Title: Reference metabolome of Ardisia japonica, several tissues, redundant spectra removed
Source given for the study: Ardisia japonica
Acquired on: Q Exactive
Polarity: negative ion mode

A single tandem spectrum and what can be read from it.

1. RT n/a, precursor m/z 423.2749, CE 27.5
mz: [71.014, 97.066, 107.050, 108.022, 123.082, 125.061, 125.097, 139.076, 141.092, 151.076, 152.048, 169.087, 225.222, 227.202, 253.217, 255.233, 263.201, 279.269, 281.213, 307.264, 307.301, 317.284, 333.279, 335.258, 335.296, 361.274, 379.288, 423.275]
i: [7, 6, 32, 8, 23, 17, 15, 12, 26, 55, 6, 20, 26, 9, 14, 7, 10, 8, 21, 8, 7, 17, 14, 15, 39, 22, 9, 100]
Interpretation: Likely formula C24H40O6 ([M-H]-, ion C24H39O6-).
Annotated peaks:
- 423.275 precursor
- 361.274 C23H37O3-
- 335.296 C22H39O2-
- 335.258 C21H35O3-
- 333.279 C22H37O2-
- 317.284 C22H37O-
- 307.301 C21H39O-
- 307.264 C20H35O2-
- 281.213 C17H29O3-
- 279.269 C19H35O-
- 255.233 C16H31O2-
- 253.217 C16H29O2-
- 227.202 C14H27O2-
- 225.222 C15H29O-
- 169.087 C9H13O3-
- 152.048 C8H8O3-•
- 151.076 C9H11O2-
- 141.092 C8H13O2-
- 139.076 C8H11O2-
- 125.097 C8H13O-
- 125.061 C7H9O2-
- 123.082 C8H11O-
- 108.022 C6H4O2-•
- 107.050 C7H7O-
- 97.066 C6H9O-
- 71.014 C3H3O2-
